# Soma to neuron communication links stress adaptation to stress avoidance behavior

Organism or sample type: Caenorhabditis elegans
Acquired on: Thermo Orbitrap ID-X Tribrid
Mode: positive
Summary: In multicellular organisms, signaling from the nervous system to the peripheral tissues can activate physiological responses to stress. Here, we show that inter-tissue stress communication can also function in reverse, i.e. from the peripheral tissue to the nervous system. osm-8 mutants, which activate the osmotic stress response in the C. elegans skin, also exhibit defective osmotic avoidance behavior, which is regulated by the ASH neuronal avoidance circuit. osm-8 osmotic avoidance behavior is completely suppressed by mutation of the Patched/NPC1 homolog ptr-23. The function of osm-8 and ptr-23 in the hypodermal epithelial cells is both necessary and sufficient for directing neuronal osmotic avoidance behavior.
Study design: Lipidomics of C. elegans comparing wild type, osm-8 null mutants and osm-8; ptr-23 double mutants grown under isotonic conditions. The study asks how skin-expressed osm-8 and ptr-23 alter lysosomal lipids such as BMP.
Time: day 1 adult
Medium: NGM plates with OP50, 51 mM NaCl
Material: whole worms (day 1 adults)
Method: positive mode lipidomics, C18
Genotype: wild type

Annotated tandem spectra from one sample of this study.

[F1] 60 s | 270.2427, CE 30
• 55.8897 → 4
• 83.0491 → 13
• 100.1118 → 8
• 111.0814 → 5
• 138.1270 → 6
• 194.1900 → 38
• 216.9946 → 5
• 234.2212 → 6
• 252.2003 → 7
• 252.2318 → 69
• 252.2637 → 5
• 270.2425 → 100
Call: The ion is C16H32NO2+.

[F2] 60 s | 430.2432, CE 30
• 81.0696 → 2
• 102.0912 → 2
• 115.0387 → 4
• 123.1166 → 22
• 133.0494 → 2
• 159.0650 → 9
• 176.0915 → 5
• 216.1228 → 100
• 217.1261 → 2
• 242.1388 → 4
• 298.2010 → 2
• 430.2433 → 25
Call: Assigned ions: 216.1228 C10H18NO4+, 159.0650 C7H11O4+, 123.1166 C9H15+. The ion is C21H36NO8+. Likely class: Carboxylic acids and derivatives.

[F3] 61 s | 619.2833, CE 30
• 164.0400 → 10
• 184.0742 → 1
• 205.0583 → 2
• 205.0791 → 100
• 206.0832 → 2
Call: Not annotated.

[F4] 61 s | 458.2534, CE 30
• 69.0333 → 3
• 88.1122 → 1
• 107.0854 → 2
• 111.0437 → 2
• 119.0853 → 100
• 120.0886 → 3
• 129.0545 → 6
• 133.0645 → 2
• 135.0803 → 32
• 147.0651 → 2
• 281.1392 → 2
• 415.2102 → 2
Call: Peaks explained: 135.0803 C9H11O+, 129.0545 C6H9O3+, 119.0853 C9H11+. Level 4: C26H36NO6+.

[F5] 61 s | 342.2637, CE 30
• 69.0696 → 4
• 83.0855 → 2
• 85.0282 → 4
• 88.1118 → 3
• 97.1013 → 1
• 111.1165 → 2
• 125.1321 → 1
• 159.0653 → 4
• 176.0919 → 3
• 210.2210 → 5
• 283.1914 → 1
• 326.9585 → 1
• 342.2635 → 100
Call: The ion is C19H36NO4+.

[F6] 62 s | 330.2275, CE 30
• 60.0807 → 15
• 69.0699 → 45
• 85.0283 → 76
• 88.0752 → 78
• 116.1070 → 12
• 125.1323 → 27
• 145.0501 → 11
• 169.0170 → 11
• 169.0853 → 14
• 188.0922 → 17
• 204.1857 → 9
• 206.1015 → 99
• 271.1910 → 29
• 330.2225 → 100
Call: Peaks explained: 206.1015 C8H16NO5+, 88.0752 C4H10NO+, 85.0283 C4H5O2+, 69.0699 C5H9+. [M+H]+ of CAR 10:1;O, C17H31NO5 (rule-based lipid annotation).

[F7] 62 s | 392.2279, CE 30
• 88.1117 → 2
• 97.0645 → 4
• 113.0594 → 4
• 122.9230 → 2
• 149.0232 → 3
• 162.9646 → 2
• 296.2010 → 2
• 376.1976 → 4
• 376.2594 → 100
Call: No annotation.

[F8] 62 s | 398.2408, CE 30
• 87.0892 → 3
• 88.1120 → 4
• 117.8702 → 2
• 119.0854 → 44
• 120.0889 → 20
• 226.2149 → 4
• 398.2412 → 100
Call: The ion is C21H33N3NaO3+. Another ion of the same compound would help confirm this.

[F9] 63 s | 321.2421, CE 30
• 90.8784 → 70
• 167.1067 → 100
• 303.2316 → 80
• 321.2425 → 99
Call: Peaks explained: 303.2316 C20H31O2+, 167.1067 C10H15O2+. The ion is C20H33O3+.
Ranked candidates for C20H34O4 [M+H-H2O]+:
28% CC1(C(O)CO)C=C2CCC3C(C)(C)C(O)CCC3(C)C2(O)CC1
72% not listed

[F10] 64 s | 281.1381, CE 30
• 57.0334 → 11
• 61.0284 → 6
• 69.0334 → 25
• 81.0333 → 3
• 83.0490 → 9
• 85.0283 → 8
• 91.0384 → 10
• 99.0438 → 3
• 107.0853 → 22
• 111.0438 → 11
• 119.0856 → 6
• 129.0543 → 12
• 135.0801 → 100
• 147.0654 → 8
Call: Fragments: 135.0801 C9H11O+, 129.0543 C6H9O3+, 107.0853 C8H11+, 69.0334 C4H5O+. The ion is C15H21O5+.
Ranked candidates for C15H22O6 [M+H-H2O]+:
27% Cc1ccc(C2OC(CO)C(O)C(C(O)CO)O2)cc1C
9% Cc1ccc(C2OCC(O)C(C(O)C(O)CO)O2)cc1C
7% Cc1ccc(C2OCC(O)C(C(O)C(O)CO)O2)c(C)c1
57% not listed

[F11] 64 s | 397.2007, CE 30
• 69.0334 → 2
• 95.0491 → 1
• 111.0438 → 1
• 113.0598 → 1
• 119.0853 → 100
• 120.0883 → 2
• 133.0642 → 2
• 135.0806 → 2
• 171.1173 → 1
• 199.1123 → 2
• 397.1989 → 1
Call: The ion is C24H29O5+.
Ranked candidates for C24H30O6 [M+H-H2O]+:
21% Dimethyldibenzylidene sorbitol, Cc1ccc(C2OC3COC(c4ccc(C)c(C)c4)OC3C(C(O)CO)O2)cc1C
7% Cc1ccc(C)c(C2OC3COC(c4cc(C)ccc4C)OC3C(C(O)CO)O2)c1
72% not listed

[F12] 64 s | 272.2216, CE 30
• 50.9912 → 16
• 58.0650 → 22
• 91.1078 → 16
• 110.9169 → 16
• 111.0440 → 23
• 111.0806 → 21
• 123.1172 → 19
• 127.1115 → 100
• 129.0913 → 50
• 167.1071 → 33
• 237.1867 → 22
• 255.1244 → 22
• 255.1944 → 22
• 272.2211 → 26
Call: Peaks explained: 255.1944 C15H27O3+, 129.0913 C7H13O2+, 127.1115 C8H15O+, 111.0440 C6H7O2+. The ion is C15H30NO3+.

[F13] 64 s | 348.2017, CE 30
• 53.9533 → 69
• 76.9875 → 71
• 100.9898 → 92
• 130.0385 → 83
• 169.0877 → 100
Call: Not annotated.

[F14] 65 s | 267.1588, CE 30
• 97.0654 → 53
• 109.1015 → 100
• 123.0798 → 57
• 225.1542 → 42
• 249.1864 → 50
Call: Assigned ions: 123.0798 C8H11O+, 109.1015 C8H13+, 97.0654 C6H9O+. The ion is C15H23O4+.

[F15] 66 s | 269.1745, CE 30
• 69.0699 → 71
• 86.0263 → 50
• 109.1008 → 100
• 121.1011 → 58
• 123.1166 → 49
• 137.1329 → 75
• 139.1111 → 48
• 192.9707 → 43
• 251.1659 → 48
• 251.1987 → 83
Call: Fragments: 137.1329 C10H17+, 109.1008 C8H13+, 69.0699 C5H9+. The ion is C15H25O4+.

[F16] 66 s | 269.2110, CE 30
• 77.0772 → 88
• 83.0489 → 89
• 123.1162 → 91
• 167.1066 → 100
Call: Fragment formulas: 167.1066 C10H15O2+, 123.1162 C9H15+, 83.0489 C5H7O+. The ion is C16H29O3+.

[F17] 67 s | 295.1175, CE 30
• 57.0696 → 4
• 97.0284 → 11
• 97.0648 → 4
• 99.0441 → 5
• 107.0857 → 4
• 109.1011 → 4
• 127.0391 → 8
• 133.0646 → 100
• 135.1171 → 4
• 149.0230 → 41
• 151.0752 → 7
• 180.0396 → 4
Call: The ion is C15H19O6+.

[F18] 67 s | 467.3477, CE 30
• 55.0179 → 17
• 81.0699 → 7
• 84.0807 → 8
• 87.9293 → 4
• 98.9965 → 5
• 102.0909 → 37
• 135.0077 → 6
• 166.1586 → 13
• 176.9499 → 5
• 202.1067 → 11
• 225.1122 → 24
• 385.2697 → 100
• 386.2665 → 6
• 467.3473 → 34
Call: Tentative composition C26H47N2O5+. Another ion of the same compound would help confirm this.

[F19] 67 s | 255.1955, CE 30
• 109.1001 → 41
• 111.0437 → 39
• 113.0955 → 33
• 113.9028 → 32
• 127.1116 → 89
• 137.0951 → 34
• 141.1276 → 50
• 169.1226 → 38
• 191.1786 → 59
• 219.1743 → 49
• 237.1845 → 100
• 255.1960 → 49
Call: Fragment formulas: 237.1845 C15H25O2+, 191.1786 C14H23+, 141.1276 C9H17O+, 127.1116 C8H15O+. The ion is C15H27O3+.

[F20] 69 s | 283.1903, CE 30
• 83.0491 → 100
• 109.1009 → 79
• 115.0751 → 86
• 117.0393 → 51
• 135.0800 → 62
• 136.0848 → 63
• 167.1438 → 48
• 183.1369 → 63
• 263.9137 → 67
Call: Fragment formulas: 183.1369 C11H19O2+, 135.0800 C9H11O+, 115.0751 C6H11O2+, 109.1009 C8H13+, 83.0491 C5H7O+. The ion is C16H27O4+.

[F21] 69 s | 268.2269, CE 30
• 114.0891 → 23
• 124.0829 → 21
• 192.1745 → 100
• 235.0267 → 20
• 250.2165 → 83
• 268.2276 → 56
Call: Fragments: 250.2165 C16H28NO+, 192.1745 C13H22N+. The ion is C16H30NO2+.

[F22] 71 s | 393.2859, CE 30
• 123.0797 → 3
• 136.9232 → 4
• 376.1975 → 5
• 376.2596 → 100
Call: The ion is C21H37N4O3+.

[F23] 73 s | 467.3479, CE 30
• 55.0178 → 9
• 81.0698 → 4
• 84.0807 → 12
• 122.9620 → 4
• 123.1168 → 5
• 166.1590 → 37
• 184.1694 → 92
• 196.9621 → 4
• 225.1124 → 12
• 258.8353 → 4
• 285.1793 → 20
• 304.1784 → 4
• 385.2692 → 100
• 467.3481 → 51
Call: Fragment formulas: 385.2692 C20H37N2O5+, 285.1793 C14H25N2O4+, 225.1124 C12H17O4+, 184.1694 C11H22NO+, 166.1590 C11H20N+, 84.0807 C5H10N+. Formula only (level 4): ion C26H47N2O5+; adduct uncertain.

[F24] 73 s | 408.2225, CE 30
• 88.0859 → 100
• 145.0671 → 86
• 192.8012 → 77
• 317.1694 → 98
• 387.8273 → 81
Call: Unassigned.

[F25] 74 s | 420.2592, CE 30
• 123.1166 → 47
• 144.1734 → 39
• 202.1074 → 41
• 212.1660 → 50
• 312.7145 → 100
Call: No confident match or formula.

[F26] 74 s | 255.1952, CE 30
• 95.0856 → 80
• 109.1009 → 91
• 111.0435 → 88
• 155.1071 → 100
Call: Fragment formulas: 155.1071 C9H15O2+, 111.0435 C6H7O2+, 109.1009 C8H13+, 95.0856 C7H11+. The ion is C15H27O3+.

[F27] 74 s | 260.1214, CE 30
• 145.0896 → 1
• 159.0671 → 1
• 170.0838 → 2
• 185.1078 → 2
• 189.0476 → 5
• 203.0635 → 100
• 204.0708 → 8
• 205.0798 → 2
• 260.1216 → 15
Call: Fragments: 203.0635 C11H11N2S+, 189.0476 C10H9N2S+. Formula only (level 4): ion C14H18N3S+; adduct uncertain.

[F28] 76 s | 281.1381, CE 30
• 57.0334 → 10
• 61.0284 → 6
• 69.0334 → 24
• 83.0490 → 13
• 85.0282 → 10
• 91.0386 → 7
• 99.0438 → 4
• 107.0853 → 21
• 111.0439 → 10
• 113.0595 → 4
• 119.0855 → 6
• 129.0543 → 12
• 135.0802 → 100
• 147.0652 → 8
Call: Assigned ions: 135.0802 C9H11O+, 129.0543 C6H9O3+, 111.0439 C6H7O2+, 107.0853 C8H11+, 83.0490 C5H7O+, 69.0334 C4H5O+. The ion is C15H21O5+.
Ranked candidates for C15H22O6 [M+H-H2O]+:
27% Cc1ccc(C2OC(CO)C(O)C(C(O)CO)O2)cc1C
9% Cc1ccc(C2OCC(O)C(C(O)C(O)CO)O2)cc1C
7% Cc1ccc(C2OCC(O)C(C(O)C(O)CO)O2)c(C)c1
57% not listed

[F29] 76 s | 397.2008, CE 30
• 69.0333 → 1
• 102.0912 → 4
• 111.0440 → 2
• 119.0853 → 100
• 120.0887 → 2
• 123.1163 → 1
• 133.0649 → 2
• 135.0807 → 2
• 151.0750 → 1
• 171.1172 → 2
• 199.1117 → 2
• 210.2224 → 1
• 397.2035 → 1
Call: The ion is C24H29O5+.
Ranked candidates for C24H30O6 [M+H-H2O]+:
21% Dimethyldibenzylidene sorbitol, Cc1ccc(C2OC3COC(c4ccc(C)c(C)c4)OC3C(C(O)CO)O2)cc1C
7% Cc1ccc(C)c(C2OC3COC(c4cc(C)ccc4C)OC3C(C(O)CO)O2)c1
72% not listed

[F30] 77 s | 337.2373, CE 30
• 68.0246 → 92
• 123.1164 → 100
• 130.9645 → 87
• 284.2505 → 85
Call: The ion is C20H33O4+.
